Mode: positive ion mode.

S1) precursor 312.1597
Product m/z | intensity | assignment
312.1597 | 4 | precursor
228.0733 | 8 | 
227.0704 | 53 | C14H11O3+
200.0791 | 3 | 
199.0754 | 23 | C13H11O2+
198.0637 | 4 | 
197.0597 | 29 | C13H9O2+
187.0756 | 2 | 
170.0682 | 12 | 
169.0648 | 100 | C12H9O+
164.1075 | 3 | 
161.0597 | 7 | C10H9O2+
159.0438 | 3 | 
142.0732 | 8 | 
141.0697 | 78 | C11H9+
138.0912 | 5 | C8H12NO+
135.0435 | 2 | 
132.0523 | 2 | 
131.0490 | 24 | C9H7O+
115.0539 | 2 | 
112.0755 | 8 | C6H10NO+
103.0543 | 6 | C8H7+
Call: The ion is C19H22NO3+. Class: Benzodioxoles. (p = 1.00). Observed at 391 s.

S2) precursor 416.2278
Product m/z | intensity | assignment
416.2274 | 30 | precursor
381.0933 | 3 | 
298.2011 | 3 | 
242.1403 | 9 | 
228.1201 | 6 | 
218.1324 | 3 | 
217.1275 | 13 | 
216.1227 | 100 | C10H18NO4+
204.0103 | 3 | 
203.1090 | 10 | 
202.1076 | 93 | C9H16NO4+
176.0877 | 3 | 
159.0648 | 27 | C7H11O4+
145.0503 | 23 | C6H9O4+
124.1188 | 5 | 
123.1173 | 33 | C9H15+
116.0699 | 3 | 
115.0384 | 17 | C5H7O3+
102.0907 | 5 | C5H12NO+
99.0433 | 7 | C5H7O2+
84.0797 | 5 | 
81.0708 | 5 | C6H9+
Call: Likely formula C20H33NO8 ([M+H]+, ion C20H34NO8+). (p = 0.97). Observed at 207 s.
Ranked candidates for C20H33NO8 [M+H]+: COC(=O)CCC(=O)OCCN1C(C)(C)CC(OC(=O)CCC(=O)O)CC1(C)C (in silico), p=0.17 | something else, p=0.83

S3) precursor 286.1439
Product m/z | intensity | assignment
286.1439 | 17 | precursor
203.0610 | 1 | 
202.0581 | 12 | 
201.0546 | 100 | C12H9O3+ from *C(=O)C=CC=Cc1ccc2c(c1)OCO2
173.0596 | 9 | C11H9O2+ from *C=CC=Cc1ccc2c(c1)OCO2
172.0475 | 2 | 
171.0441 | 19 | C11H7O2+
159.0441 | 5 | C10H7O2+
151.0990 | 4 | 
150.0912 | 1 | 
144.0522 | 2 | 
143.0490 | 21 | C10H7O+
136.0479 | 3 | 
135.0438 | 32 | C8H7O2+
117.0695 | 1 | 
116.0574 | 1 | 
115.0541 | 16 | C9H7+
112.0756 | 2 | 
Call: [M+H]+ of Piperine (C17H19NO3); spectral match. O=C(C=CC=Cc1ccc2c(c1)OCO2)N1CCCCC1 Isomers are not excluded. Observed at 361 s.

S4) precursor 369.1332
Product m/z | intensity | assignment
286.1141 | 3 | 
285.1125 | 26 | C17H17O4+
259.0933 | 2 | 
254.0902 | 4 | 
253.0859 | 17 | C16H13O3+
245.0826 | 2 | 
225.0897 | 6 | C15H13O2+
221.0587 | 2 | 
219.0656 | 6 | C12H11O4+
178.0576 | 11 | 
177.0547 | 100 | C10H9O3+
175.0759 | 2 | C11H11O2+
161.0594 | 15 | C10H9O2+
152.0787 | 1 | 
151.0745 | 9 | C9H11O2+
151.0392 | 3 | C8H7O3+
149.0591 | 7 | C9H9O2+
146.0325 | 6 | 
145.0280 | 52 | C9H5O2+
137.0589 | 5 | C8H9O2+
136.0521 | 7 | 
117.0329 | 9 | C8H5O+
Call: [M+H]+ of curcumin (C21H20O6); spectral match. COc1cc(C=CC(=O)CC(=O)C=Cc2ccc(O)c(OC)c2)ccc1O Could also be COc1cc(C=CC(=O)C=C(O)C=Cc2ccc(O)c(OC)c2)ccc1O. Observed at 367 s.

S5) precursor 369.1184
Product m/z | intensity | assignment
178.0581 | 12 | 
177.0547 | 100 | C10H9O3+
149.0595 | 10 | C9H9O2+
146.0323 | 5 | 
145.0283 | 56 | C9H5O2+
134.0374 | 1 | 
117.0332 | 7 | C8H5O+
Call: [M+H]+ of C17H20O9: 3-O-Feruloylquinic acid, COc1cc(C=CC(=O)OC2CC(O)(C(=O)O)CC(O)C2O)ccc1O, or an isomer much like it. (p = 0.95). Observed at 203 s.
Ranked candidates for C17H20O9 [M+H]+: 3-O-Feruloylquinic acid, COc1cc(C=CC(=O)OC2CC(O)(C(=O)O)CC(O)C2O)ccc1O, p=0.35 | COc1ccc(C=CC(=O)OC2CC(O)(C(=O)O)CC(O)C2O)cc1O, p=0.08 | 4-Feruloylquinic acid, COc1cc(C=CC(=O)OC2C(O)CC(O)(C(=O)O)CC2O)ccc1O, p=0.04 | something else, p=0.53

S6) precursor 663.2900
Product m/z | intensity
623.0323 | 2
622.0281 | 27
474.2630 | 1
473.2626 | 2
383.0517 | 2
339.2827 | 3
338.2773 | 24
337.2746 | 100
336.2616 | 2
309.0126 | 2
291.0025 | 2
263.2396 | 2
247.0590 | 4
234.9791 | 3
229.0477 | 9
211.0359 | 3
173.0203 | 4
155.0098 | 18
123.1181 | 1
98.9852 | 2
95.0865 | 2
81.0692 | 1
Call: No confident match or formula. Observed at 385 s.

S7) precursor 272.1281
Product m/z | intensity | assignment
272.1283 | 15 | precursor
203.0600 | 1 | 
202.0579 | 11 | 
201.0546 | 100 | C12H9O3+ from *C(=O)C=CC=Cc1ccc2c(c1)OCO2
174.0627 | 1 | 
173.0591 | 10 | C11H9O2+ from *C=CC=Cc1ccc2c(c1)OCO2
172.0473 | 3 | 
171.0443 | 25 | C11H7O2+
159.0441 | 8 | C10H7O2+
155.0609 | 1 | 
145.0635 | 1 | 
144.0527 | 3 | 
143.0488 | 30 | C10H7O+
137.0832 | 4 | 
136.0758 | 2 | C8H10NO+
136.0473 | 4 | 
135.0438 | 52 | C8H7O2+
117.0693 | 1 | C9H9+
116.0568 | 2 | 
115.0542 | 27 | C9H7+
98.0598 | 3 | C5H8NO+ from *C(=O)N1CCCC1
Call: [M+H]+, C16H17NO3, O=C(C=CC=Cc1ccc2c(c1)OCO2)N1CCCC1, Piperyline [level 2] Isomers are not excluded. Observed at 334 s.

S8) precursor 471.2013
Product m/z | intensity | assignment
471.2083 | 19 | 
427.2108 | 13 | C25H31O6+
426.1979 | 27 | 
425.1963 | 94 | C25H29O6+
367.1875 | 9 | 
347.1633 | 9 | 
339.1982 | 9 | 
265.1215 | 8 | C18H17O2+
251.1041 | 9 | 
215.1060 | 9 | C14H15O2+
213.0925 | 17 | 
205.0517 | 17 | 
187.0757 | 10 | C12H11O2+
175.1132 | 9 | 
175.0773 | 10 | 
161.0597 | 100 | C10H9O2+
149.0590 | 8 | 
145.1016 | 8 | C11H13+
145.0670 | 9 | 
137.1003 | 8 | 
119.0856 | 8 | C9H11+
95.0134 | 10 | C5H3O2+
Call: Tentative: Limonin (C26H30O8, [M+H]+), CC1(C)OC2CC(=O)OCC23C1CC(=O)C1(C)C3CCC2(C)C(c3ccoc3)OC(=O)C3OC321, or a close isomer. Observed at 225 s.

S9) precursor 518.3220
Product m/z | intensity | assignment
518.3221 | 15 | 
515.8169 | 2 | 
515.3148 | 2 | 
485.7749 | 1 | 
478.3292 | 3 | 
461.2548 | 4 | 
460.2520 | 25 | 
459.2491 | 100 | C21H41NaO7P+
449.2016 | 1 | 
415.2224 | 2 | C19H37NaO6P+
314.2794 | 4 | 
313.2745 | 16 | C19H37O3+
184.0732 | 8 | 
164.9924 | 1 | 
146.9817 | 17 | C2H5NaO4P+
105.1107 | 2 | 
104.1069 | 26 | C5H14NO+
86.0965 | 4 | C5H12N+
Call: Level 3: C24H50NO7P | [M+Na]+ | LPC 16:0 or isomer. The spectrum gives chain length, not branching or attachment site. Observed at 421 s.

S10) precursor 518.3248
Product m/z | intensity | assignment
518.3245 | 18 | precursor
501.3184 | 1 | 
500.3132 | 4 | 
337.2747 | 8 | C21H37O3+
335.2578 | 2 | 
258.1082 | 3 | 
185.0773 | 6 | 
184.0733 | 100 | C5H15NO4P+
124.9997 | 6 | C2H6O4P+
104.1072 | 17 | C5H14NO+
86.0964 | 4 | C5H12N+
Call: Level 3: LPC 18:3 | C26H48NO7P | [M+H]+. Observed at 392 s.

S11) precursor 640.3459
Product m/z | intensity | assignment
622.3309 | 3 | 
604.3182 | 4 | 
586.3153 | 6 | C29H49NO9P+
558.3092 | 3 | 
557.3065 | 15 | 
556.3034 | 39 | C28H47NO8P+
539.2974 | 5 | 
538.2939 | 12 | C28H45NO7P+
339.2775 | 4 | 
338.2773 | 20 | 
337.2741 | 100 | C21H37O3+
326.1751 | 4 | C20H24NO3+
294.0714 | 8 | 
220.0356 | 8 | 
206.1029 | 9 | C8H16NO5+
189.0970 | 2 | 
188.0919 | 41 | C8H14NO4+
170.0808 | 7 | C8H12NO3+
152.0695 | 6 | C8H10NO2+
140.0705 | 11 | C7H10NO2+
134.0594 | 2 | 
122.0603 | 8 | C7H8NO+
Call: Likely formula C29H54NO12P ([M+H]+, ion C29H55NO12P+). Class: Glycerophospholipids. (p = 0.98). Observed at 400 s.
Ranked candidates for C29H54NO12P [M+H]+: CCCCCC=CCC=CCCCCCCCC(=O)OCC(O)COP(=O)(O)OCCNCC1(O)OCC(O)C(O)C1O, p=0.44 | CCCCCC=CCC=CCCCCCCCC(=O)OC(CO)COP(=O)(O)OCCNCC1(O)OCC(O)C(O)C1O, p=0.27 | Hexosyl LPE 18:2, CCCCCC=CCC=CCCCCCCCC(=O)OC(CO)COP(=O)(O)OCCNC1OC(CO)C(O)C(O)C1O, p=0.06 | something else, p=0.23

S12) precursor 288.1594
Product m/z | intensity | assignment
288.1595 | 32 | precursor
161.0596 | 2 | C10H9O2+
153.1147 | 4 | 
152.1066 | 3 | C9H14NO+ from *CC=CC(=O)N1CCCCC1
140.1066 | 1 | C8H14NO+ from *C=CC(=O)N1CCCCC1
139.0946 | 2 | 
138.0910 | 29 | C8H12NO+ from *C=CC(=O)N1CCCCC1
136.0473 | 8 | 
135.0437 | 100 | C8H7O2+ methylenedioxybenzyl or methoxybenzoyl
131.0490 | 2 | C9H7O+
112.0756 | 2 | 
86.0968 | 1 | 
Call: C17H21NO3, seen as [M+H]+. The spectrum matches Piperanine, O=C(C=CCCc1ccc2c(c1)OCO2)N1CCCCC1 (MSI level 2). Regioisomers cannot be ruled out by MS2. Observed at 357 s.

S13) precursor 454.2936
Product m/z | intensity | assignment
393.2409 | 1 | 
315.2805 | 2 | 
314.2775 | 22 | 
313.2741 | 100 | C19H37O3+
283.2829 | 3 | 
282.2798 | 17 | C18H36NO+
257.2466 | 1 | 
239.2368 | 2 | 
216.0634 | 1 | 
173.0201 | 2 | 
155.0101 | 4 | 
109.1011 | 2 | 
98.9843 | 2 | 
95.0855 | 2 | 
85.1014 | 2 | 
Call: Lipid: LPE 16:0 (C21H44NO7P, [M+H]+). Observed at 419 s.

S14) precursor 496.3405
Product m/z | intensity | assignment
496.3406 | 24 | precursor
479.3331 | 1 | 
478.3298 | 5 | C24H49NO6P+
314.2779 | 1 | 
313.2740 | 5 | C19H37O3+
258.1104 | 3 | 
185.0768 | 6 | 
184.0734 | 100 | C5H15NO4P+
124.9996 | 7 | C2H6O4P+
105.1098 | 1 | 
104.1071 | 19 | C5H14NO+
86.0966 | 3 | 
Call: Fragments are those of a lysophosphatidylcholine. Mass fits LPC 16:0, C24H50NO7P, as [M+H]+. The spectrum gives chain length, not branching or attachment site. Observed at 420 s.

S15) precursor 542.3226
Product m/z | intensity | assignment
542.3223 | 17 | 
539.8163 | 2 | 
539.3136 | 2 | 
509.7775 | 1 | 
503.3331 | 1 | 
502.3286 | 4 | 
485.2534 | 5 | 
484.2525 | 27 | 
483.2489 | 100 | C23H41NaO7P+
473.1973 | 4 | 
439.2235 | 2 | 
359.2560 | 1 | 
338.2765 | 3 | 
337.2737 | 12 | C21H37O3+
337.2045 | 2 | 
240.0993 | 1 | 
184.0742 | 3 | 
164.9924 | 1 | 
146.9814 | 16 | C2H5NaO4P+
105.1099 | 2 | 
104.1070 | 29 | C5H14NO+
86.0970 | 4 | 
Call: Likely formula C26H50NO7P ([M+Na]+, ion C26H50NNaO7P+). (p = 0.99). Observed at 410 s.

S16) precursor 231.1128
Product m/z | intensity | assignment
214.0867 | 4 | C13H12NO2+
188.0709 | 3 | C11H10NO2+
172.0752 | 2 | 
170.0952 | 3 | 
169.0860 | 5 | 
168.0805 | 29 | C12H10N+
167.0734 | 5 | 
159.0991 | 10 | 
158.0957 | 100 | C11H12N+
157.0891 | 10 | C11H11N+•
156.0816 | 8 | C11H10N+
155.0733 | 3 | 
154.0650 | 10 | C11H8N+
146.0605 | 9 | C9H8NO+
144.0796 | 8 | 
143.0726 | 50 | C10H9N+•
142.0661 | 4 | 
141.0707 | 2 | 
131.0695 | 2 | 
130.0654 | 19 | C9H8N+ indolylmethyl (quinolinium)
118.0649 | 5 | C8H8N+
117.0584 | 3 | 
Call: Neutral formula C13H14N2O2 ([M+H]+); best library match Tetrahydroharman-3-carboxylic acid, SMILES C1(C)NC(C(=O)O)Cc2c1[nH]c1ccccc21. Isomers are not excluded. Observed at 161 s.

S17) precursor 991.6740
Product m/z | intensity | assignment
991.6728 | 13 | precursor
510.3561 | 1 | 
498.3470 | 5 | 
497.3438 | 26 | 
496.3404 | 100 | 
479.3342 | 1 | 
478.3315 | 4 | 
184.0734 | 14 | C5H15NO4P+
104.1069 | 8 | C5H14NO+
Call: The ion is C48H101N2O14P2+. (p = 0.98). Observed at 422 s.

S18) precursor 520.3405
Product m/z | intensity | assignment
520.3403 | 20 | precursor
503.3344 | 1 | 
502.3301 | 4 | C26H49NO6P+
337.2744 | 4 | 
258.1101 | 3 | 
185.0764 | 7 | 
184.0733 | 100 | C5H15NO4P+
124.9996 | 7 | C2H6O4P+
105.1103 | 1 | 
104.1070 | 22 | C5H14NO+
86.0965 | 4 | C5H12N+
Call: Level 3: LPC 18:2 | C26H50NO7P | [M+H]+. Observed at 411 s.

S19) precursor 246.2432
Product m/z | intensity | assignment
246.2431 | 100 | precursor
244.2035 | 3 | 
229.2363 | 4 | 
228.2330 | 15 | C14H30NO+
202.2150 | 4 | 
106.0864 | 19 | 
102.0919 | 4 | 
88.0743 | 14 | 
70.0649 | 3 | 
Call: The ion is C14H32NO2+. (p = 1.00). Observed at 304 s.

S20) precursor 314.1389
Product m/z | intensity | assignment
314.1378 | 5 | precursor
194.0809 | 2 | C10H12NO3+ from *NC(=O)C=Cc1ccc(O)c(OC)c1
178.0585 | 9 | 
177.0544 | 100 | C10H9O3+ feruloyl acylium
163.0364 | 2 | 
150.0646 | 1 | 
149.0592 | 11 | C9H9O2+ from *C=Cc1ccc(O)c(OC)c1
146.0321 | 7 | 
145.0283 | 66 | C9H5O2+
135.0445 | 1 | 
134.0363 | 2 | 
122.0685 | 4 | 
121.0648 | 57 | C8H9O+ from *CCc1ccc(O)cc1
118.0359 | 1 | 
117.0337 | 12 | C8H5O+
105.0446 | 2 | 
103.0539 | 7 | C8H7+
93.0695 | 3 | C7H9+
91.0529 | 2 | 
89.0394 | 1 | C7H5+
Call: Neutral formula C18H19NO4 ([M+H]+); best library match feruloyltyramine, SMILES c1cc(C=CC(=O)NCCc2ccc(O)cc2)cc(OC)c1O. Observed at 266 s.

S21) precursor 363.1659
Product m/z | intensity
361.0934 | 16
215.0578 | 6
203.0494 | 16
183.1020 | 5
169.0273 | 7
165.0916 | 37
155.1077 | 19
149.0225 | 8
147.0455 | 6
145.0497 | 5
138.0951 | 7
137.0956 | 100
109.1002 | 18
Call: Unknown. Observed at 190 s.

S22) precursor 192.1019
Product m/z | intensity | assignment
192.1016 | 100 | precursor
181.0713 | 5 | 
150.0914 | 42 | C9H12NO+
149.0828 | 27 | C9H11NO+•
138.0670 | 24 | C8H10O2+•
135.0440 | 7 | C8H7O2+
134.0590 | 23 | C8H8NO+
123.0410 | 7 | 
108.0813 | 19 | C7H10N+
107.0721 | 13 | C7H9N+•
107.0487 | 12 | C7H7O+
106.0641 | 5 | C7H8N+
Call: The ion is C11H14NO2+. (p = 1.00). Observed at 161 s.

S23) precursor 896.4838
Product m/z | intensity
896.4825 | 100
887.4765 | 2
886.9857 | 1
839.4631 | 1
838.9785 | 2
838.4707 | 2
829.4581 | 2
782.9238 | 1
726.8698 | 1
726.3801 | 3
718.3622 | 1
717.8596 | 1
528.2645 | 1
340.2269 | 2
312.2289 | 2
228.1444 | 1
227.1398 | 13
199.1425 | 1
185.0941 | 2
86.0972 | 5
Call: Not annotated. Observed at 305 s.

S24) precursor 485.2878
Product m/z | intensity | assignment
315.2799 | 3 | 
314.2776 | 24 | 
313.2740 | 100 | C19H37O3+
257.2490 | 1 | 
247.0583 | 2 | C6H16O8P+
239.2367 | 3 | C16H31O+
173.0206 | 6 | C3H10O6P+
155.0100 | 11 | C3H8O5P+
123.1166 | 1 | 
109.1008 | 1 | C8H13+
98.9843 | 6 | 
95.0855 | 2 | 
85.1008 | 1 | 
Call: C22H45O9P, seen as [M+H]+: LPG 16:0. Observed at 424 s.

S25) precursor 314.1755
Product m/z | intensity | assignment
314.1751 | 10 | precursor
227.0702 | 2 | 
201.0908 | 3 | 
199.0744 | 1 | 
197.0607 | 1 | 
187.0757 | 2 | 
171.0801 | 1 | 
169.0648 | 3 | 
162.0638 | 2 | 
161.0597 | 25 | C10H9O2+
153.1143 | 3 | 
152.1076 | 1 | 
141.0703 | 3 | 
140.1071 | 1 | 
139.0941 | 2 | 
138.0914 | 19 | C8H12NO+
135.0440 | 6 | C8H7O2+
132.0524 | 10 | 
131.0490 | 100 | C9H7O+
112.0758 | 3 | 
104.0575 | 2 | 
103.0542 | 21 | C8H7+
Call: The ion is C19H24NO3+. Class: Benzodioxoles. (p = 1.00). Observed at 390 s.

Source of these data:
Source given for the study: food metagenome
Instrument: maXis
Sample: material: food and beverage; method: C18 RP-UHPLC, Bruker maXis Impact Q-TOF, positive mode LC-MS/MS; extract: ethanol
Dataset: Global Foodomics dataset 3500
Repository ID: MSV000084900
